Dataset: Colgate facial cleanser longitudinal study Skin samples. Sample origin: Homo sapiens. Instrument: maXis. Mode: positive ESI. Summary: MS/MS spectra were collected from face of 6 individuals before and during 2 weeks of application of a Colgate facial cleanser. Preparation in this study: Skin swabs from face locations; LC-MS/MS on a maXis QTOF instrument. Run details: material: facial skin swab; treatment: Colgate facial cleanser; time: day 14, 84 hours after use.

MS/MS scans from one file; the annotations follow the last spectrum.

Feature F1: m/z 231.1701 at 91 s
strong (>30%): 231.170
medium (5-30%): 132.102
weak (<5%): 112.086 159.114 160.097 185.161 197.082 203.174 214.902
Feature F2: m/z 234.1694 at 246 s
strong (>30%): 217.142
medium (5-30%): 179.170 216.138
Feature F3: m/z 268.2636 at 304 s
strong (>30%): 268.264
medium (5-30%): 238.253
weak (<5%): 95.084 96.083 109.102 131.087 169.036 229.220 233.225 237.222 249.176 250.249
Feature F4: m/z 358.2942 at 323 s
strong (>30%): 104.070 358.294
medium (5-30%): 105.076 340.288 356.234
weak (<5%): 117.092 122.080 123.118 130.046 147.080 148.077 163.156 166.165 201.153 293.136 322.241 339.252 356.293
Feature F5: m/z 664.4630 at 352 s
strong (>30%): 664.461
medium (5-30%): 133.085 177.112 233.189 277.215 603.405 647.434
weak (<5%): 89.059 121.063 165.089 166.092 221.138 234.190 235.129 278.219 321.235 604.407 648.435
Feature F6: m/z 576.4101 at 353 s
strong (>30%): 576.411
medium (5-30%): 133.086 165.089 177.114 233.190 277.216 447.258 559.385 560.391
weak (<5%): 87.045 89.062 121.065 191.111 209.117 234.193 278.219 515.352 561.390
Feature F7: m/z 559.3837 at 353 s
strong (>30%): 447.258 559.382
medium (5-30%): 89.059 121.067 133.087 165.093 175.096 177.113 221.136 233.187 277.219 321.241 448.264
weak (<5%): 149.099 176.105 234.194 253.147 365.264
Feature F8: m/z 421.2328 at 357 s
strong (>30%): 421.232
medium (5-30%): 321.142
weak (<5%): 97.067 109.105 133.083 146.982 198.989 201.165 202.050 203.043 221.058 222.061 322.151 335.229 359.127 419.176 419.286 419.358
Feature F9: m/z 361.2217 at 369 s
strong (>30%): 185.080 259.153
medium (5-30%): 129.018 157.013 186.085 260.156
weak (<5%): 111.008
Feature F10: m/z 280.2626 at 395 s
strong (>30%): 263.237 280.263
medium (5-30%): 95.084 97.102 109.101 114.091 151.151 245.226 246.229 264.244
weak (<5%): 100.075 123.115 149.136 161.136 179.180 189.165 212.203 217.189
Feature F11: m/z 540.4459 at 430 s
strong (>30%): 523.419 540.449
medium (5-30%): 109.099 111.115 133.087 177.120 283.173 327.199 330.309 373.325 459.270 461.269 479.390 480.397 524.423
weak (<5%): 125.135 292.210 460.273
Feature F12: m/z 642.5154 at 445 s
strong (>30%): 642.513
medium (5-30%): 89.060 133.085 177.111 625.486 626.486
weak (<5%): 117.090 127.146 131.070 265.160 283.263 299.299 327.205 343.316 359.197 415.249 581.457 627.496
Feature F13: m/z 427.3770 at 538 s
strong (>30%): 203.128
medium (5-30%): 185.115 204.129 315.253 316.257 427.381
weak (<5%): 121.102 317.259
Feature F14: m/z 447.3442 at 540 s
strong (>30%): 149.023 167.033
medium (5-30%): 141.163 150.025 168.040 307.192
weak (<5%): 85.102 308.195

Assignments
F1 (231.1701): C11H23N2O3+; most likely C11H22N2O3 as [M+H]+. No structure assigned.
Annotated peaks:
m/z 231.170 C11H23N2O3+ (precursor)
m/z 203.174 C10H23N2O2+ loss of CO
m/z 160.097 C7H14NO3+ loss of C4H9N
m/z 159.114 C7H15N2O2+ loss of C4H8O
m/z 132.102 C6H14NO2+ loss of C5H9NO
Structure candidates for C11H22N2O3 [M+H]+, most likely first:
Valylleucine, CC(C)CC(NC(=O)C(N)C(C)C)C(=O)O 0.14
2-(5-aminopentanoylamino)-4-methylpentanoic acid, CC(C)CC(NC(=O)CCCCN)C(=O)O 0.09
something else 0.77
F2 (234.1694): Ion formula C11H24NO4+; adduct and structure open.
Annotated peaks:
m/z 217.142 C11H21O4+ loss of NH3
F3 (268.2636): Ion formula C17H34NO+; adduct and structure open.
Annotated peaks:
m/z 268.264 C17H34NO+ (precursor)
m/z 238.253 C16H32N+ loss of CH2O
m/z 237.222 C16H29O+ loss of CH5N
m/z 233.225 C17H29+ loss of H2O + NH3
m/z 109.102 C8H13+
m/z 95.084 C7H11+
F4 (358.2942): Ion formula C20H40NO4+; adduct and structure open.
Annotated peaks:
m/z 358.294 C20H40NO4+ (precursor)
m/z 148.077 C9H10NO+
m/z 147.080 C10H11O+
m/z 122.080 C4H12NO3+
m/z 117.092 C6H13O2+
m/z 104.070 C4H10NO2+
F5 (664.4630): Ion formula C34H66NO11+; adduct and structure open. Likely class: Benzene and substituted derivatives.
Annotated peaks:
m/z 664.461 C34H66NO11+ (precursor)
m/z 647.434 C34H63O11+ loss of NH3
m/z 603.405 C32H59O10+ loss of C2H7NO
m/z 277.215 C18H29O2+
m/z 233.189 C16H25O+
m/z 221.138 C10H21O5+
m/z 177.112 C8H17O4+
m/z 133.085 C6H13O3+
m/z 121.063 C8H9O+
m/z 89.059 C4H9O2+
F6 (576.4101): Ion formula C30H58NO9+; adduct and structure open. Likely class: Benzene and substituted derivatives.
Annotated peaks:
m/z 576.411 C30H58NO9+ (precursor)
m/z 559.385 C30H55O9+ loss of NH3
m/z 447.258 C22H39O9+
m/z 277.216 C18H29O2+
m/z 233.190 C16H25O+
m/z 209.117 C12H17O3+
m/z 133.086 C6H13O3+
m/z 121.065 C8H9O+
m/z 87.045 C4H7O2+
F7 (559.3837): C30H55O9+; most likely C30H54O9 as [M+H]+. No structure assigned.
Annotated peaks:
m/z 559.382 C30H55O9+ (precursor)
m/z 447.258 C22H39O9+
m/z 321.241 C20H33O3+
m/z 221.136 C10H21O5+
m/z 177.113 C8H17O4+
m/z 175.096 C8H15O4+
m/z 133.087 C6H13O3+
m/z 89.059 C4H9O2+
Structure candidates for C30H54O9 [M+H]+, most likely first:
Anapoe-X-114, CC(C)(C)CC(C)(C)c1ccc(OCCOCCOCCOCCOCCOCCOCCOCCO)cc1 0.46
something else 0.54
F8 (421.2328): C18H39O7P, [M+Na]+: Tri(butoxyethyl)phosphate or an isomer (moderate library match). CCCCOCCOP(=O)(OCCOCCCC)OCCOCCCC. Class: Organic phosphoric acids and derivatives.
Annotated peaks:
m/z 421.232 C18H39NaO7P+ (precursor)
m/z 321.142 C12H27NaO6P+
m/z 203.043 C6H13NaO4P+
m/z 146.982 C2H5NaO4P+
F9 (361.2217): Neutral formula C18H32O7 ([M+H]+); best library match Tributyl citrate, SMILES CCCCOC(=O)CC(O)(CC(=O)OCCCC)C(=O)OCCCC.
Annotated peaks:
m/z 259.153 C13H23O5+
m/z 185.080 C9H13O4+
m/z 157.013 C6H5O5+
m/z 129.018 C5H5O4+
m/z 111.008 C5H3O3+
F10 (280.2626): Ion formula C18H34NO+; adduct and structure open.
Annotated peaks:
m/z 280.263 C18H34NO+ (precursor)
m/z 263.237 C18H31O+ loss of NH3
m/z 245.226 C18H29+ loss of H2O + NH3
m/z 179.180 C13H23+
m/z 114.091 C6H12NO+
m/z 109.101 C8H13+
m/z 100.075 C5H10NO+
m/z 97.102 C7H13+
m/z 95.084 C7H11+
F11 (540.4459): Ion formula C28H62NO8+; adduct and structure open. Another ion of the same compound would help confirm this.
Annotated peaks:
m/z 540.449 C28H62NO8+ (precursor)
m/z 523.419 C28H59O8+ loss of NH3
m/z 479.390 C26H55O7+ loss of C2H7NO
m/z 327.199 C14H31O8+
m/z 292.210 C14H30NO5+
m/z 283.173 C12H27O7+
m/z 111.115 C8H15+
F12 (642.5154): Ion formula C33H72NO10+; adduct and structure open. Likely class: Organooxygen compounds.
Annotated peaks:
m/z 642.513 C33H72NO10+ (precursor)
m/z 626.486 C32H68NO10+ loss of CH4
m/z 625.486 C33H69O10+ loss of NH3
m/z 581.457 C31H65O9+ loss of C2H7NO
m/z 283.263 C18H35O2+
m/z 265.160 C19H21O+
m/z 177.111 C8H17O4+
m/z 133.085 C6H13O3+
m/z 131.070 C6H11O3+
m/z 117.090 C6H13O2+
m/z 89.060 C4H9O2+
F13 (427.3770): Ion formula C26H51O4+; adduct and structure open. Likely class: Fatty Acyls.
Annotated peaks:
m/z 427.381 C26H51O4+ (precursor)
m/z 315.253 C18H35O4+
m/z 203.128 C10H19O4+
m/z 121.102 C9H13+
Structure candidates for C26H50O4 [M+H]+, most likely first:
Dioctyl sebacate, CCCCCCCCOC(=O)CCCCCCCCC(=O)OCCCCCCCC 0.30
bis (2ethylhexyl) sebacate, CCCCC(CC)COC(=O)CCCCCCCCC(=O)OCC(CC)CCCC 0.10
something else 0.60
F14 (447.3442): C28H47O4+; most likely C28H46O4 as [M+H]+. No structure assigned. Likely class: Benzene and substituted derivatives.
Annotated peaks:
m/z 307.192 C18H27O4+
m/z 167.033 C8H7O4+
m/z 149.023 C8H5O3+
m/z 141.163 C10H21+
m/z 85.102 C6H13+
Structure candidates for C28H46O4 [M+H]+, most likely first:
bis(3-ethyl-2-methylheptan-2-yl) benzene-1,2-dicarboxylate, CCCCC(CC)C(C)(C)OC(=O)c1ccccc1C(=O)OC(C)(C)C(CC)CCCC 0.07
bis(2-propylheptyl) benzene-1,2-dicarboxylate, CCCCCC(CCC)COC(=O)c1ccccc1C(=O)OCC(CCC)CCCCC 0.06
CC(CCC(=O)OC(C)(C)C)C1CCC2C3C(O)CC4CC(=O)CCC4(C)C3CCC12C 0.05
something else 0.82
